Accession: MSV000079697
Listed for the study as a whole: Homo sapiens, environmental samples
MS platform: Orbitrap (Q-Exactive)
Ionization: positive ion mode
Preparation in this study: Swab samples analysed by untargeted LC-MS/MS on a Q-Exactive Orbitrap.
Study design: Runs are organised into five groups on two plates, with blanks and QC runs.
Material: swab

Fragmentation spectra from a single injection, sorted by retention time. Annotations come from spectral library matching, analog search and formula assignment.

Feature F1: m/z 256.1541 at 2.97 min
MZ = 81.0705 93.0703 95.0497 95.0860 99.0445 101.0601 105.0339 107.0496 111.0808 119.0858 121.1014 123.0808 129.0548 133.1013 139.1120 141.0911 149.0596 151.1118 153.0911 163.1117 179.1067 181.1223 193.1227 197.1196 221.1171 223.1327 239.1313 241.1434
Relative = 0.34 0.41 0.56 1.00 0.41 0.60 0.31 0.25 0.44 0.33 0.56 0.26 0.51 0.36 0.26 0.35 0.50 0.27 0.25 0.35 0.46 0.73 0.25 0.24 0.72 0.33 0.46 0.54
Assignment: Composition C13H22NO4+; not identified further.
Annotated peaks: 81.0705: C6H9+; 93.0703: C7H9+; 95.0497: C6H7O+; 95.0860: C7H11+; 99.0445: C5H7O2+; 101.0601: C5H9O2+; 105.0339: C7H5O+; 107.0496: C7H7O+; 111.0808: C7H11O+; 119.0858: C9H11+; 121.1014: C9H13+; 129.0548: C6H9O3+; 133.1013: C10H13+; 139.1120: C9H15O+; 141.0911: C8H13O2+; 151.1118: C10H15O+; 153.0911: C9H13O2+; 163.1117: C11H15O+ (loss of C2H7NO3); 179.1067: C11H15O2+ (loss of C2H7NO2); 181.1223: C11H17O2+ (loss of C2H5NO2); 193.1227: C12H17O2+ (loss of CH5NO2); 221.1171: C13H17O3+ (loss of H2O + NH3)

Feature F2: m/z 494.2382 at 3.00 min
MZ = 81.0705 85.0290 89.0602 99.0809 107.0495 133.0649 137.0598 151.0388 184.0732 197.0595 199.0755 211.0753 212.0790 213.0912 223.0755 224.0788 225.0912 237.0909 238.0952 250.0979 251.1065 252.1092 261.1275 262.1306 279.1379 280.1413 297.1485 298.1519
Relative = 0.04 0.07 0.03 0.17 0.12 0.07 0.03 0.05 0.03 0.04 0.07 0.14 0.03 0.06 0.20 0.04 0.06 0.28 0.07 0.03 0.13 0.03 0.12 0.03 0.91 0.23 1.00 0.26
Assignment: Ion C25H36NO9+, likely [M+NH4]+ of C25H32O9; structure open.
Annotated peaks: 85.0290: C4H5O2+; 99.0809: C6H11O+; 107.0495: C7H7O+; 133.0649: C9H9O+; 151.0388: C8H7O3+; 197.0595: C13H9O2+; 199.0755: C13H11O2+; 211.0753: C14H11O2+; 213.0912: C14H13O2+; 223.0755: C15H11O2+; 225.0912: C15H13O2+; 237.0909: C16H13O2+; 251.1065: C17H15O2+; 261.1275: C19H17O+; 297.1485: C19H21O3+

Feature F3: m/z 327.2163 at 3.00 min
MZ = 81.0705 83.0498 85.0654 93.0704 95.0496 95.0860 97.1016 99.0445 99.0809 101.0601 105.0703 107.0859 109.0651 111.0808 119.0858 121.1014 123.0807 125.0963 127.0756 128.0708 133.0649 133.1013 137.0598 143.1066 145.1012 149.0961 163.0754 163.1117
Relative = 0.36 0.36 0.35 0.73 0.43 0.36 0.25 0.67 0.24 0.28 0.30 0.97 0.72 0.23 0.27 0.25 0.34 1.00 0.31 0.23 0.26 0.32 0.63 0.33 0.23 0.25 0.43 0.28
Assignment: Ion C18H31O5+, likely [M+H]+ of C18H30O5; structure open.
Annotated peaks: 81.0705: C6H9+; 83.0498: C5H7O+; 85.0654: C5H9O+; 93.0704: C7H9+; 95.0496: C6H7O+; 95.0860: C7H11+; 97.1016: C7H13+; 99.0445: C5H7O2+; 99.0809: C6H11O+; 101.0601: C5H9O2+; 105.0703: C8H9+; 107.0859: C8H11+; 109.0651: C7H9O+; 111.0808: C7H11O+; 119.0858: C9H11+; 121.1014: C9H13+; 127.0756: C7H11O2+; 133.0649: C9H9O+; 133.1013: C10H13+; 137.0598: C8H9O2+; 143.1066: C8H15O2+; 145.1012: C11H13+; 149.0961: C10H13O+; 163.0754: C10H11O2+; 163.1117: C11H15O+

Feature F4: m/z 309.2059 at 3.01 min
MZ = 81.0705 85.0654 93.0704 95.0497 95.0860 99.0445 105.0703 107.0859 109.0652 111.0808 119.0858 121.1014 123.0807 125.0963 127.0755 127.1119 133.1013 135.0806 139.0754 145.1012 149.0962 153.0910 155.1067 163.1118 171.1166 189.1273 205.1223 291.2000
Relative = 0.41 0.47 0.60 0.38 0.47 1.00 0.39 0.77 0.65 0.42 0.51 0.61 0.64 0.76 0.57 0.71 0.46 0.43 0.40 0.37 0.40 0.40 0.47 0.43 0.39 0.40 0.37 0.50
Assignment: Composition C18H29O4+; not identified further.
Annotated peaks: 81.0705: C6H9+; 85.0654: C5H9O+; 93.0704: C7H9+; 95.0497: C6H7O+; 95.0860: C7H11+; 99.0445: C5H7O2+; 105.0703: C8H9+; 107.0859: C8H11+; 109.0652: C7H9O+; 111.0808: C7H11O+; 119.0858: C9H11+; 121.1014: C9H13+; 127.0755: C7H11O2+; 127.1119: C8H15O+; 133.1013: C10H13+; 139.0754: C8H11O2+; 145.1012: C11H13+; 149.0962: C10H13O+; 153.0910: C9H13O2+; 155.1067: C9H15O2+; 163.1118: C11H15O+; 189.1273: C13H17O+; 205.1223: C13H17O2+

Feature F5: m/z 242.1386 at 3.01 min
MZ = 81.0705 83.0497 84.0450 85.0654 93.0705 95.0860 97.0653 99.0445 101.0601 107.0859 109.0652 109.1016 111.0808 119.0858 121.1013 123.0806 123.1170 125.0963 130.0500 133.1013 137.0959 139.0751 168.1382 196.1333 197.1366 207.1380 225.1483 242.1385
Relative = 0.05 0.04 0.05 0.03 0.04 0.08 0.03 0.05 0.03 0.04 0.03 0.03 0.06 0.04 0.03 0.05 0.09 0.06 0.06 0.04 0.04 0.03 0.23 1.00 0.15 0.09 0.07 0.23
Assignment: Ion C12H20NO4+, likely [M+H]+ of C12H19NO4; structure open.
Possible structures for C12H19NO4 [M+H]+ (probability): CCC(C)(C)C(=O)C(=O)N1CCCC1C(=O)O: 0.07; CCCCCCC(=O)N1C(=O)CCC1C(=O)O (in silico): 0.04; other: 0.89
Annotated peaks: 81.0705: C6H9+; 83.0497: C5H7O+; 84.0450: C4H6NO+; 95.0860: C7H11+; 99.0445: C5H7O2+; 111.0808: C7H11O+; 123.1170: C9H15+; 130.0500: C5H8NO3+; 133.1013: C10H13+; 168.1382: C10H18NO+ (loss of C2H2O3); 196.1333: C11H18NO2+ (loss of CH2O2); 242.1385: precursor

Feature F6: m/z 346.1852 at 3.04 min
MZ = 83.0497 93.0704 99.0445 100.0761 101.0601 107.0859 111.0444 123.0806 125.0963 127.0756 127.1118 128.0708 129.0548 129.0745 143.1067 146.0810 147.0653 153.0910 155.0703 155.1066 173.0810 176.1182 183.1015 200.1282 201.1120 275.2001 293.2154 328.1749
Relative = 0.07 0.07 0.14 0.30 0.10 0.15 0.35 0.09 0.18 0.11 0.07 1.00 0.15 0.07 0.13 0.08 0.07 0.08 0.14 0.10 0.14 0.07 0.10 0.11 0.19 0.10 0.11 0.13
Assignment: Tentative composition C16H28NO7+.
Annotated peaks: 83.0497: C5H7O+; 93.0704: C7H9+; 99.0445: C5H7O2+; 100.0761: C5H10NO+; 101.0601: C5H9O2+; 107.0859: C8H11+; 111.0444: C6H7O2+; 127.0756: C7H11O2+; 127.1118: C8H15O+; 128.0708: C6H10NO2+; 129.0548: C6H9O3+; 143.1067: C8H15O2+; 146.0810: C6H12NO3+; 147.0653: C6H11O4+; 153.0910: C9H13O2+; 155.0703: C8H11O3+; 155.1066: C9H15O2+; 173.0810: C8H13O4+; 183.1015: C10H15O3+; 200.1282: C10H18NO3+; 201.1120: C10H17O4+; 328.1749: C16H26NO6+ (loss of H2O)

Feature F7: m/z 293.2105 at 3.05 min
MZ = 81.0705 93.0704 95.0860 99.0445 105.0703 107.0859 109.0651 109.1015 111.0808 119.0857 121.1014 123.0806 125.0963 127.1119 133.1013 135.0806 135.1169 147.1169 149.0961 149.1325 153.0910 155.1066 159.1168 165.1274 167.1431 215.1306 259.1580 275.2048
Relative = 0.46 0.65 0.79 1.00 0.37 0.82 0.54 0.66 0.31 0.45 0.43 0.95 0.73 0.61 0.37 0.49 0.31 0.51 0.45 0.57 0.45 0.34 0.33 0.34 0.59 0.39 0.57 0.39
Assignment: Composition C18H29O3+; not identified further.
Annotated peaks: 81.0705: C6H9+; 93.0704: C7H9+; 95.0860: C7H11+; 99.0445: C5H7O2+; 105.0703: C8H9+; 107.0859: C8H11+; 109.0651: C7H9O+; 109.1015: C8H13+; 111.0808: C7H11O+; 119.0857: C9H11+; 121.1014: C9H13+; 127.1119: C8H15O+; 133.1013: C10H13+; 135.1169: C10H15+; 147.1169: C11H15+; 149.0961: C10H13O+; 149.1325: C11H17+; 153.0910: C9H13O2+; 155.1066: C9H15O2+; 159.1168: C12H15+; 165.1274: C11H17O+; 167.1431: C11H19O+

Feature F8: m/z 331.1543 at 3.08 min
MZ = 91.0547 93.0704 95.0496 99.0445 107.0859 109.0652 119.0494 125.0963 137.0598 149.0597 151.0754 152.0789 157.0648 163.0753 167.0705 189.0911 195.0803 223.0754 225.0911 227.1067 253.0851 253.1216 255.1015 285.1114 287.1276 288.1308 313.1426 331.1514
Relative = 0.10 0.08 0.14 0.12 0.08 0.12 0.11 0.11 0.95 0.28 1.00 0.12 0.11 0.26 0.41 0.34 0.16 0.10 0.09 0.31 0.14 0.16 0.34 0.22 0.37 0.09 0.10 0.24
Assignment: Composition C19H23O5+; not identified further.
Annotated peaks: 91.0547: C7H7+; 93.0704: C7H9+; 95.0496: C6H7O+; 99.0445: C5H7O2+; 107.0859: C8H11+; 109.0652: C7H9O+; 119.0494: C8H7O+; 137.0598: C8H9O2+; 149.0597: C9H9O2+; 151.0754: C9H11O2+; 157.0648: C11H9O+; 163.0753: C10H11O2+; 167.0705: C9H11O3+; 189.0911: C12H13O2+; 195.0803: C14H11O+; 225.0911: C15H13O2+; 227.1067: C15H15O2+; 253.0851: C16H13O3+ (loss of C3H10O2); 253.1216: C17H17O2+ (loss of C2H6O3); 255.1015: C16H15O3+ (loss of C3H8O2); 285.1114: C17H17O4+ (loss of C2H6O); 287.1276: C17H19O4+ (loss of C2H4O); 313.1426: C19H21O4+ (loss of H2O); 331.1514: precursor

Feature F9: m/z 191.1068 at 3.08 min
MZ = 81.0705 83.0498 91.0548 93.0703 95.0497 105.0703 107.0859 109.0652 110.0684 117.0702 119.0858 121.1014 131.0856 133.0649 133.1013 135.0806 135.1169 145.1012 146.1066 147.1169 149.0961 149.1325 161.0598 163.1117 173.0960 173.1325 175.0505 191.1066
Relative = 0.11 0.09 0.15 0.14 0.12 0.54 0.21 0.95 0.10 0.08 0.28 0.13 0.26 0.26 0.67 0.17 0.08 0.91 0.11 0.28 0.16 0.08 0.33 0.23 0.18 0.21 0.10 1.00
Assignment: Composition C12H15O2+; not identified further.
Annotated peaks: 81.0705: C6H9+; 83.0498: C5H7O+; 91.0548: C7H7+; 93.0703: C7H9+ (loss of C5H6O2); 95.0497: C6H7O+ (loss of C6H8O); 105.0703: C8H9+ (loss of C4H6O2); 107.0859: C8H11+ (loss of C4H4O2); 109.0652: C7H9O+ (loss of C5H6O); 117.0702: C9H9+ (loss of C3H6O2); 119.0858: C9H11+ (loss of C3H4O2); 121.1014: C9H13+ (loss of C3H2O2); 131.0856: C10H11+ (loss of C2H4O2); 133.0649: C9H9O+ (loss of C3H6O); 133.1013: C10H13+ (loss of C2H2O2); 135.1169: C10H15+ (loss of C2O2); 145.1012: C11H13+ (loss of CH2O2); 147.1169: C11H15+ (loss of CO2); 149.0961: C10H13O+ (loss of C2H2O); 161.0598: C10H9O2+ (loss of C2H6); 163.1117: C11H15O+ (loss of CO); 173.0960: C12H13O+ (loss of H2O); 191.1066: precursor

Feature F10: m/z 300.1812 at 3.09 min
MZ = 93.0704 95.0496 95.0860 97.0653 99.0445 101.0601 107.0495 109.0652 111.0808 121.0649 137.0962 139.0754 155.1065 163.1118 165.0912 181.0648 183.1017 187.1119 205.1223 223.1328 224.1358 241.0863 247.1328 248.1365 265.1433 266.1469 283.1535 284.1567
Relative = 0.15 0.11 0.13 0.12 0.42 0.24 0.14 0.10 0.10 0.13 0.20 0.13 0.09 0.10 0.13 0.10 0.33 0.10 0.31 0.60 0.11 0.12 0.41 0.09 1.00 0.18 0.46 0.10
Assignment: Ion C15H26NO5+, likely [M+NH4]+ of C15H22O5; structure open.
Annotated peaks: 93.0704: C7H9+; 95.0496: C6H7O+; 95.0860: C7H11+; 97.0653: C6H9O+; 99.0445: C5H7O2+; 101.0601: C5H9O2+; 107.0495: C7H7O+; 109.0652: C7H9O+; 111.0808: C7H11O+; 121.0649: C8H9O+; 137.0962: C9H13O+; 139.0754: C8H11O2+; 155.1065: C9H15O2+; 163.1118: C11H15O+; 165.0912: C10H13O2+; 183.1017: C10H15O3+; 187.1119: C13H15O+; 205.1223: C13H17O2+ (loss of C2H9NO3); 223.1328: C13H19O3+ (loss of C2H7NO2); 247.1328: C15H19O3+ (loss of 2 H2O + NH3); 265.1433: C15H21O4+ (loss of H2O + NH3); 283.1535: C15H23O5+ (loss of NH3)

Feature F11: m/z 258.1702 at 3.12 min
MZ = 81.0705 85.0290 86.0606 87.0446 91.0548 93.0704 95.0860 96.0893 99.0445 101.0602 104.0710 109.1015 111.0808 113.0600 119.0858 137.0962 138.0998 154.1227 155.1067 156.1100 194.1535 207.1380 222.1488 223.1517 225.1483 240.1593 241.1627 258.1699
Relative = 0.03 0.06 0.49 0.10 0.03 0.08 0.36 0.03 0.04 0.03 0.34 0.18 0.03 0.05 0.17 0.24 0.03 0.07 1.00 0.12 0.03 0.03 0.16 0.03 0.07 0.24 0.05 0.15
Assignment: Ion C13H24NO4+, likely [M+H]+ of C13H23NO4; structure open.
Annotated peaks: 85.0290: C4H5O2+; 86.0606: C4H8NO+; 87.0446: C4H7O2+; 93.0704: C7H9+; 95.0860: C7H11+; 104.0710: C4H10NO2+; 109.1015: C8H13+; 113.0600: C6H9O2+; 119.0858: C9H11+; 137.0962: C9H13O+; 154.1227: C9H16NO+; 155.1067: C9H15O2+; 222.1488: C13H20NO2+ (loss of 2 H2O); 240.1593: C13H22NO3+ (loss of H2O); 258.1699: precursor

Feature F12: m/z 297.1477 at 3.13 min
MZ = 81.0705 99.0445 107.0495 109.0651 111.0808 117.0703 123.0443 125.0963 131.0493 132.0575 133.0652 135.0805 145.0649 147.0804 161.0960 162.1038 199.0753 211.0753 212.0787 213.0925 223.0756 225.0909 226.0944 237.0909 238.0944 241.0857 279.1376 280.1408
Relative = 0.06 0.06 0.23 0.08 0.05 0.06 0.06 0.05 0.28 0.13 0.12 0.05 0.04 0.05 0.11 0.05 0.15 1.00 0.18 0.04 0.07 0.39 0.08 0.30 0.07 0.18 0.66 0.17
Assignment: Ion C19H21O3+, likely [M+H]+ of C19H20O3; structure open.
Possible structures for C19H20O3 [M+H]+ (probability): Acerogenin L, O=C1CCCCc2ccc(cc2)Oc2cc(ccc2O)CC1: 0.06; Oc1ccc2cc1Oc1ccc(cc1)CCC(O)CCC=C2 (in silico): 0.04; other: 0.90
Annotated peaks: 81.0705: C6H9+; 99.0445: C5H7O2+; 107.0495: C7H7O+; 109.0651: C7H9O+; 111.0808: C7H11O+; 117.0703: C9H9+; 123.0443: C7H7O2+; 131.0493: C9H7O+; 132.0575: C9H8O+•; 133.0652: C9H9O+; 145.0649: C10H9O+; 147.0804: C10H11O+; 161.0960: C11H13O+; 199.0753: C13H11O2+ (loss of C6H10O); 211.0753: C14H11O2+ (loss of C5H10O); 223.0756: C15H11O2+ (loss of C4H10O); 225.0909: C15H13O2+ (loss of C4H8O); 237.0909: C16H13O2+ (loss of C3H8O); 241.0857: C15H13O3+ (loss of C4H8); 279.1376: C19H19O2+ (loss of H2O)

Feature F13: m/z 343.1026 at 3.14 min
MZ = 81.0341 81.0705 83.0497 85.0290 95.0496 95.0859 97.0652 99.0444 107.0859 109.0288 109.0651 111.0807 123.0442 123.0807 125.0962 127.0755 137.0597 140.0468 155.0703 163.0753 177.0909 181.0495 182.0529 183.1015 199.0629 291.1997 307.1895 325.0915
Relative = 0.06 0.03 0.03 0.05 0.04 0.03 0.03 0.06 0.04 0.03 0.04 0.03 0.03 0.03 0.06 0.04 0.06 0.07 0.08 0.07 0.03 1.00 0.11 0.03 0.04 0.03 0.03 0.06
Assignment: Composition C15H19O9+; not identified further.
Annotated peaks: 81.0341: C5H5O+; 85.0290: C4H5O2+; 95.0496: C6H7O+; 99.0444: C5H7O2+; 109.0651: C7H9O+; 127.0755: C7H11O2+; 137.0597: C8H9O2+; 155.0703: C8H11O3+; 163.0753: C10H11O2+; 181.0495: C9H9O4+; 325.0915: C15H17O8+ (loss of H2O)

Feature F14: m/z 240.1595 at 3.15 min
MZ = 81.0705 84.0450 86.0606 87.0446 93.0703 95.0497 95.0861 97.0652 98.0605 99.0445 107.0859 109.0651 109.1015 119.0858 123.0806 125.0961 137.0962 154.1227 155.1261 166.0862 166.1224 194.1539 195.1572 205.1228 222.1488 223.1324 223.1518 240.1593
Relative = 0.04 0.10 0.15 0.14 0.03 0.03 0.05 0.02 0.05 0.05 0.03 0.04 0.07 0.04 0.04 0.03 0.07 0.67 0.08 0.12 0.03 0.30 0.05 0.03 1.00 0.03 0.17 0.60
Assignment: Composition C13H22NO3+; not identified further.
Annotated peaks: 84.0450: C4H6NO+; 86.0606: C4H8NO+; 87.0446: C4H7O2+; 95.0861: C7H11+; 98.0605: C5H8NO+; 99.0445: C5H7O2+; 109.1015: C8H13+; 119.0858: C9H11+; 137.0962: C9H13O+; 154.1227: C9H16NO+ (loss of C4H6O2); 166.0862: C9H12NO2+ (loss of C4H10O); 194.1539: C12H20NO+ (loss of CH2O2); 222.1488: C13H20NO2+ (loss of H2O); 240.1593: precursor

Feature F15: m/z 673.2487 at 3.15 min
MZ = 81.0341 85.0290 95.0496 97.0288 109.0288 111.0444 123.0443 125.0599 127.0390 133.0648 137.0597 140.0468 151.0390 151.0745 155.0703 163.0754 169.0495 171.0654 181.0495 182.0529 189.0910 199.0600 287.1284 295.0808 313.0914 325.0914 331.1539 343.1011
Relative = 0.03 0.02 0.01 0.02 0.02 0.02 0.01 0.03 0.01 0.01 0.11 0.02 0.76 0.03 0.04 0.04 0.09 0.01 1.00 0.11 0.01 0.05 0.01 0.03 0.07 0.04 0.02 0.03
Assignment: Composition C34H41O14+; not identified further.
Annotated peaks: 137.0597: C8H9O2+; 151.0390: C8H7O3+; 169.0495: C8H9O4+; 181.0495: C9H9O4+; 199.0600: C9H11O5+; 313.0914: C14H17O8+

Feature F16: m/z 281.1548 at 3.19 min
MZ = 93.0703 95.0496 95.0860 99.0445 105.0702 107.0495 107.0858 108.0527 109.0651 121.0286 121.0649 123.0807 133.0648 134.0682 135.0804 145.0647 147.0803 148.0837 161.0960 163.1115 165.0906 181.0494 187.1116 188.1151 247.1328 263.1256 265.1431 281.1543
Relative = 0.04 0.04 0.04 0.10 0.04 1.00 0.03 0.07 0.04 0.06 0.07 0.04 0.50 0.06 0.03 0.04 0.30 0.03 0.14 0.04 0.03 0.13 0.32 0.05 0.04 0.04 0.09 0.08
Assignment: Composition C19H21O2+; not identified further.
Annotated peaks: 95.0496: C6H7O+; 99.0445: C5H7O2+; 107.0495: C7H7O+; 109.0651: C7H9O+; 121.0286: C7H5O2+; 121.0649: C8H9O+; 133.0648: C9H9O+; 145.0647: C10H9O+; 147.0803: C10H11O+; 161.0960: C11H13O+; 163.1115: C11H15O+; 187.1116: C13H15O+ (loss of C6H6O); 281.1543: precursor

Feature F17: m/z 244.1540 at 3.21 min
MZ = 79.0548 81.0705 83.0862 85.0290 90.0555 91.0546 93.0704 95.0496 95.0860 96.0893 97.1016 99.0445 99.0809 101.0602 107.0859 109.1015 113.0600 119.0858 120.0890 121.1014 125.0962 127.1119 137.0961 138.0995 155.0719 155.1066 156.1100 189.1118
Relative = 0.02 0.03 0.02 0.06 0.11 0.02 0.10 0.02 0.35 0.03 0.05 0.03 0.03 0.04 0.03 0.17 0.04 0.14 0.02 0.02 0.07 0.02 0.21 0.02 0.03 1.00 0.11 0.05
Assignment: Composition C12H22NO4+; not identified further.
Annotated peaks: 85.0290: C4H5O2+; 90.0555: C3H8NO2+; 93.0704: C7H9+; 95.0860: C7H11+; 97.1016: C7H13+; 109.1015: C8H13+; 119.0858: C9H11+; 137.0961: C9H13O+; 155.1066: C9H15O2+ (loss of C3H7NO2); 189.1118: C9H17O4+ (loss of C3H5N)

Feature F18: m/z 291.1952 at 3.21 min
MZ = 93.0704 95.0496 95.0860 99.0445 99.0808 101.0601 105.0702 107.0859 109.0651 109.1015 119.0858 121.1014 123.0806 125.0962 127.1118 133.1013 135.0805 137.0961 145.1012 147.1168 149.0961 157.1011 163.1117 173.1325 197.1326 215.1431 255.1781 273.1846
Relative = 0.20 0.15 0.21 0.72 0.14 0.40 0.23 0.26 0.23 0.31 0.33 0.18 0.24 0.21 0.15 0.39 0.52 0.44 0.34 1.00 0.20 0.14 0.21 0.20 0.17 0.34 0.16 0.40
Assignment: Composition C18H27O3+; not identified further.
Annotated peaks: 93.0704: C7H9+; 95.0496: C6H7O+; 95.0860: C7H11+; 99.0445: C5H7O2+; 99.0808: C6H11O+; 101.0601: C5H9O2+; 105.0702: C8H9+; 107.0859: C8H11+; 109.0651: C7H9O+; 109.1015: C8H13+; 119.0858: C9H11+; 121.1014: C9H13+; 127.1118: C8H15O+; 133.1013: C10H13+; 137.0961: C9H13O+; 145.1012: C11H13+; 147.1168: C11H15+; 149.0961: C10H13O+; 157.1011: C12H13+; 163.1117: C11H15O+; 173.1325: C13H17+; 197.1326: C15H17+ (loss of C3H10O3); 215.1431: C15H19O+ (loss of C3H8O2); 273.1846: C18H25O2+ (loss of H2O)

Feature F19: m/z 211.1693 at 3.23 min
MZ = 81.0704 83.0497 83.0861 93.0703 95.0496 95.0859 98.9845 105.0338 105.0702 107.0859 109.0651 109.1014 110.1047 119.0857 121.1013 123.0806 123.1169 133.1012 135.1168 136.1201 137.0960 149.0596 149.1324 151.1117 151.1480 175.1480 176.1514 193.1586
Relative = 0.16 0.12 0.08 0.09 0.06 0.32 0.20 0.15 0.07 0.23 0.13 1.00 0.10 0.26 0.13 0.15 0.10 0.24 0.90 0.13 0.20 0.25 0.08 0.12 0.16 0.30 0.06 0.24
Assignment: Composition C13H23O2+; not identified further.
Annotated peaks: 81.0704: C6H9+; 83.0497: C5H7O+; 83.0861: C6H11+; 93.0703: C7H9+; 95.0496: C6H7O+; 95.0859: C7H11+; 105.0702: C8H9+; 107.0859: C8H11+; 109.0651: C7H9O+; 109.1014: C8H13+; 121.1013: C9H13+ (loss of C4H10O2); 123.1169: C9H15+ (loss of C4H8O2); 133.1012: C10H13+ (loss of C3H10O2); 135.1168: C10H15+ (loss of C3H8O2); 137.0960: C9H13O+ (loss of C4H10O); 149.1324: C11H17+ (loss of C2H6O2); 151.1117: C10H15O+ (loss of C3H8O); 151.1480: C11H19+ (loss of C2H4O2); 175.1480: C13H19+ (loss of 2 H2O); 193.1586: C13H21O+ (loss of H2O)

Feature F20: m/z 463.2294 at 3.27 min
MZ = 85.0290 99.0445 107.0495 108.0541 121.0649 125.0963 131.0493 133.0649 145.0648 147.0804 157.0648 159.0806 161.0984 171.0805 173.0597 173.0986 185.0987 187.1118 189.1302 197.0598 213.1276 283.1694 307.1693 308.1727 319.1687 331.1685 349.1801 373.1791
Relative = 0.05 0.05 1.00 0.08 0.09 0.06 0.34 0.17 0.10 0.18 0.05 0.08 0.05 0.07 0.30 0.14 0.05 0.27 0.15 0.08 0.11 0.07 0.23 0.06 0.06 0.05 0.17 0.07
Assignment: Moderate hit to 2-[1,7-bis(4-hydroxyphenyl)heptan-3-yloxy]-6-(hydroxymethyl)oxane-3,4,5-triol, OCC1OC(OC(CCCCc2ccc(O)cc2)CCc2ccc(O)cc2)C(O)C(O)C1O; C25H34O8 as [M+H]+. The formula is firmer than the structure. Belongs to Phenylpropanoids and polyketides > Diarylheptanoids.
Annotated peaks: 85.0290: C4H5O2+; 107.0495: C7H7O+; 121.0649: C8H9O+; 131.0493: C9H7O+; 133.0649: C9H9O+; 145.0648: C10H9O+; 147.0804: C10H11O+; 157.0648: C11H9O+; 159.0806: C11H11O+; 171.0805: C12H11O+; 173.0597: C11H9O2+; 187.1118: C13H15O+; 197.0598: C13H9O2+; 213.1276: C15H17O+; 283.1694: C19H23O2+; 319.1687: C22H23O2+; 349.1801: C23H25O3+; 373.1791: C25H25O3+ (loss of H10O5)

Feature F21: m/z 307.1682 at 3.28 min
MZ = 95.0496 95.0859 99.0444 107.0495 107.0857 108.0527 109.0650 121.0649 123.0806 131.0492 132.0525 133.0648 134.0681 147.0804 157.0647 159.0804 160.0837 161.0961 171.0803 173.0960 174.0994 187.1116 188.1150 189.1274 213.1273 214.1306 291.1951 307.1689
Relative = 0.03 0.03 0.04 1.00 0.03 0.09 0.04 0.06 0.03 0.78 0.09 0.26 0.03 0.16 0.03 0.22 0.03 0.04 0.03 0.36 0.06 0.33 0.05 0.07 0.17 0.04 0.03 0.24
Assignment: Composition C21H23O2+; not identified further.
Annotated peaks: 99.0444: C5H7O2+; 107.0495: C7H7O+; 121.0649: C8H9O+; 131.0492: C9H7O+; 133.0648: C9H9O+; 147.0804: C10H11O+; 159.0804: C11H11O+; 173.0960: C12H13O+; 187.1116: C13H15O+; 189.1274: C13H17O+; 213.1273: C15H17O+ (loss of C6H6O); 307.1689: precursor

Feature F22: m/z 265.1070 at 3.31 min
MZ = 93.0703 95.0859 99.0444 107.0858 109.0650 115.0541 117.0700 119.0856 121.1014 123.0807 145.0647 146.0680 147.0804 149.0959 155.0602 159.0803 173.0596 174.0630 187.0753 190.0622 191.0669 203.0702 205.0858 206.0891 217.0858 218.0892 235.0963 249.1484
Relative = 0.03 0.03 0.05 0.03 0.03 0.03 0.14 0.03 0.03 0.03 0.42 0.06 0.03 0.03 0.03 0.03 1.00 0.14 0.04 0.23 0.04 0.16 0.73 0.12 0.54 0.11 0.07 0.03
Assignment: Composition C14H17O5+; not identified further.
Annotated peaks: 99.0444: C5H7O2+; 117.0700: C9H9+; 145.0647: C10H9O+; 173.0596: C11H9O2+ (loss of C3H8O3); 190.0622: C11H10O3+•; 203.0702: C12H11O3+ (loss of C2H6O2); 205.0858: C12H13O3+ (loss of C2H4O2); 217.0858: C13H13O3+ (loss of CH4O2); 235.0963: C13H15O4+ (loss of CH2O)
